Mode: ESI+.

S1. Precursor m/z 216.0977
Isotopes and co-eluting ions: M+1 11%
57.0451	8	C2H5N2+
84.0557	100	C3H6N3+
126.0665	2
216.0982	2	C8H14N3O4+ (precursor)
What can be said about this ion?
Likely formula C8H13N3O4 ([M+H]+, ion C8H14N3O4+). RT = 605 s CE 53.
Possible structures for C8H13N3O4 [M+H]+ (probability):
- 0.10 5-aminoimidazole ribonucleoside, Nc1cncn1C1OC(CO)C(O)C1O
- 0.09 2-(hydroxymethyl)-5-(1H-1,2,4-triazin-2-yl)oxolane-3,4-diol, OCC1OC(N2C=NC=CN2)C(O)C1O
- 0.04 Nc1cn(C2OC(CO)C(O)C2O)cn1 (in silico)
- 0.77 none of these

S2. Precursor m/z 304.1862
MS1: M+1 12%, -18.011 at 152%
56.0500	45	C3H6N+
74.0601	92	C3H8NO+
75.0448	15	C3H7O2+
86.0967	61	C5H12N+
95.0781	14
101.0714	42	C4H9N2O+
132.1026	39	C6H14NO2+
145.0977	71	C6H13N2O2+
173.0915	100	C7H13N2O3+
206.9776	16
304.1825	23
Which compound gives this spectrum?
Likely formula C13H25N3O5 ([M+H]+, ion C13H26N3O5+). Class: Polypeptides. RT = 569 s CE 53.
Possible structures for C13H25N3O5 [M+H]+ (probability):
- 0.26 Thr-Ala-Ile, CCC(C)C(NC(=O)C(C)NC(=O)C(N)C(C)O)C(=O)O
- 0.09 Thr-Ala-Leu, CC(C)CC(NC(=O)C(C)NC(=O)C(N)C(C)O)C(=O)O
- 0.65 none of these

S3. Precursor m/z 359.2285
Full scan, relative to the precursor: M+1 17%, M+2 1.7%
55.0547	13	C4H7+
56.0499	16	C3H6N+
57.0577	4
69.0701	18	C5H9+
70.0652	5	C4H8N+
72.0809	44	C4H10N+
83.0604	23	C4H7N2+
84.0445	56	C4H6NO+
86.0965	100	C5H12N+
92.0040	4
118.0864	8	C5H12NO2+
130.0500	8	C5H8NO3+
131.1182	6	C6H15N2O+
147.0766	11	C5H11N2O3+
166.0859	4
182.1292	3
183.1126	11	C9H15N2O2+
225.1237	3
228.1347	14	C10H18N3O3+
242.1498	42	C11H20N3O3+
342.2020	5	C16H28N3O5+
359.2294	50	C16H31N4O5+ (precursor)
What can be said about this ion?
Likely formula C16H30N4O5 ([M+H]+, ion C16H31N4O5+). Class: Carboxylic acids and derivatives. RT = 583 s CE 53.
Possible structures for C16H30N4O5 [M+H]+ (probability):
- 0.49 Ile-Gln-Val, CCC(C)C(N)C(=O)NC(CCC(N)=O)C(=O)NC(C(=O)O)C(C)C
- 0.51 none of these

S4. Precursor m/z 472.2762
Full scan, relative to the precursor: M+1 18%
55.0546	11	C4H7+
70.0653	100	C4H8N+
72.0809	34	C4H10N+
86.0965	23	C5H12N+
92.0034	2
143.1180	11	C7H15N2O+
203.1028	41	C8H15N2O4+
270.1822	2
472.2762	21	C21H38N5O7+ (precursor)
Identity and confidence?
Ion formula C21H38N5O7+; adduct and structure open. Class: Polypeptides. RT = 583 s CE 53.

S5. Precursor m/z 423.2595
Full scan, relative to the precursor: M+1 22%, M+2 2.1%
70.0653	100	C4H8N+
86.0965	9	C5H12N+
98.0601	7	C5H8NO+
116.0709	3
126.0552	3
213.1234	9	C10H17N2O3+
423.2611	31	C21H35N4O5+ (precursor)
Which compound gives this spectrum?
Likely formula C21H34N4O5 ([M+H]+, ion C21H35N4O5+). Class: Polypeptides. RT = 570 s CE 53.
Possible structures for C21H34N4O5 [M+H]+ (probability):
- 0.07 CC(C)CC(NC(=O)C1CCCN1)C(=O)N1CCCC1C(=O)N1CCCC1C(=O)O (in silico)
- 0.06 CCC(C)C(NC(=O)C1CCCN1)C(=O)N1CCCC1C(=O)N1CCCC1C(=O)O (in silico)
- 0.87 none of these

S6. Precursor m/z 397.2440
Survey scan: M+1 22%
70.0653	100	C4H8N+
86.0965	9	C5H12N+
98.0601	4	C5H8NO+
187.1080	11	C8H15N2O3+
211.1443	6	C11H19N2O2+
284.1609	3
397.2454	28	C19H33N4O5+ (precursor)
Annotation?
Likely formula C19H32N4O5 ([M+H]+, ion C19H33N4O5+). Class: Polypeptides. RT = 570 s CE 53.
Possible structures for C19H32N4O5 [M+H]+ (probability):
- 0.17 CC(C)CC(NC(=O)C1CCCN1C(=O)C1CCCN1)C(=O)NC(C)C(=O)O (in silico)
- 0.04 CCC(C)C(NC(=O)C1CCCN1C(=O)C1CCCN1)C(=O)NC(C)C(=O)O (in silico)
- 0.79 none of these

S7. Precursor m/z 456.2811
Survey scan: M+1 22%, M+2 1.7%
56.0499	5	C3H6N+
69.0701	13	C5H9+
70.0653	100	C4H8N+
72.0809	3
83.0602	3
84.0445	18	C4H6NO+
84.0809	3
86.0965	59	C5H12N+
112.1119	2
131.1181	4	C6H15N2O+
166.0866	4
169.1342	2
215.1391	41	C10H19N2O3+
242.1494	11	C11H20N3O3+
456.2783	29	C21H38N5O6+ (precursor)
Which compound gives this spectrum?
Ion formula C21H38N5O6+; adduct and structure open. Class: Polypeptides. RT = 573 s CE 53.

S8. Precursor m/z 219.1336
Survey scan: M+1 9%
55.0546	31	C4H7+
56.0498	6	C3H6N+
57.0576	10
58.0655	3
60.0851	2
69.0700	8	C5H9+
70.0651	6	C4H8N+
72.0809	100	C4H10N+
74.0602	4
86.0965	59	C5H12N+
120.0658	7	C4H10NO3+
207.1157	2
219.1341	8	C9H19N2O4+ (precursor)
Annotation?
Likely formula C9H18N2O4 ([M+H]+, ion C9H19N2O4+). Class: Carboxylic acids and derivatives. RT = 637 s CE 53.
Possible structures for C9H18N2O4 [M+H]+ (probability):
- 0.26 isoleucylserine, CCC(C)C(N)C(=O)NC(CO)C(=O)O
- 0.06 Leu-Ser, CC(C)CC(N)C(=O)NC(CO)C(=O)O
- 0.68 none of these

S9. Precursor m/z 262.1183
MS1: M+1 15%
74.0238	5	C2H4NO2+
85.0286	12
85.0398	5	C3H5N2O+
91.0542	8
92.0036	6
95.0490	5
105.0701	5
115.0544	63	C9H7+
117.0574	59	C8H7N+•
117.0700	9	C9H9+
130.0654	51	C9H8N+ indolylmethyl (quinolinium)
132.0809	66	C9H10N+ (*Cc1c[nH]c2ccccc12)
142.0654	17	C10H8N+
143.0733	10	C10H9N+•
144.0809	75	C10H10N+
150.0582	5
159.0918	83	C10H11N2+ tryptophan immonium
160.0757	6	C10H10NO+
170.0602	25	C11H8NO+
203.0818	5	C11H11N2O2+
245.0922	100	C13H13N2O3+
262.1216	11	C13H16N3O3+ (precursor)
Annotation?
C13H15N3O3, seen as [M+H]+. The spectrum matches Trp-gly, NC(Cc1c[nH]c2ccccc12)C(=O)NCC(=O)O (MSI level 2). Belongs to Carboxylic acids and derivatives. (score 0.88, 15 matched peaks). RT = 596 s CE 53.

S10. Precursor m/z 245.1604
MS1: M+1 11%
59.9826	2
60.0447	2	C2H6NO+
70.0653	53	C4H8N+
71.0493	7	C4H7O+
71.0606	29	C3H7N2+
72.0443	3	C3H6NO+
72.0808	8	C4H10N+
74.0237	3	C2H4NO2+
88.0871	7	C3H10N3+
112.0755	4	C6H10NO+
114.0914	6	C6H12NO+
115.0866	9	C5H11N2O+
116.0705	11	C5H10NO2+
158.0812	16	C7H12NO3+
158.1289	5	C7H16N3O+
203.1500	3	C8H19N4O2+
245.1609	100	C10H21N4O3+ (precursor)
What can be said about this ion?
Likely formula C10H20N4O3 ([M+H]+, ion C10H21N4O3+). Class: Carboxylic acids and derivatives. RT = 614 s CE 53.
Possible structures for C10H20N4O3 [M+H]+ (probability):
- 0.22 CN=C(NC)NCCCC(NC(C)=O)C(=O)O (in silico)
- 0.78 none of these

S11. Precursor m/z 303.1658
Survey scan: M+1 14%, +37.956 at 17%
55.0546	23	C4H7+
72.0809	100	C4H10N+
129.1023	50	C6H13N2O+
147.0766	37	C5H11N2O3+
157.0974	20	C7H13N2O2+
228.1345	10	C10H18N3O3+
303.1670	3	C12H23N4O5+ (precursor)
Annotation?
Likely formula C12H22N4O5 ([M+H]+, ion C12H23N4O5+). Class: Polypeptides. RT = 636 s CE 53.

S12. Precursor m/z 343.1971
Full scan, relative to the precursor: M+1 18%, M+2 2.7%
70.0653	100	C4H8N+
72.0809	4	C4H10N+
87.0554	2
187.1080	12	C8H15N2O3+
212.1039	3
229.1547	14	C11H21N2O3+
297.1930	2
343.1986	8	C15H27N4O5+ (precursor)
What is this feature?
Likely formula C15H26N4O5 ([M+H]+, ion C15H27N4O5+). Class: Polypeptides. RT = 592 s CE 53.

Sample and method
Source: Mus musculus
Instrument: Thermo Q Exactive Orbitrap
Time: 4 h after injection
Dose: 3 µg per mouse
Material: duodenum intestinal content
Treatment: intracerebroventricular leptin
Sample: sample source: Intestinal content; treatment group: Leptin
Dataset: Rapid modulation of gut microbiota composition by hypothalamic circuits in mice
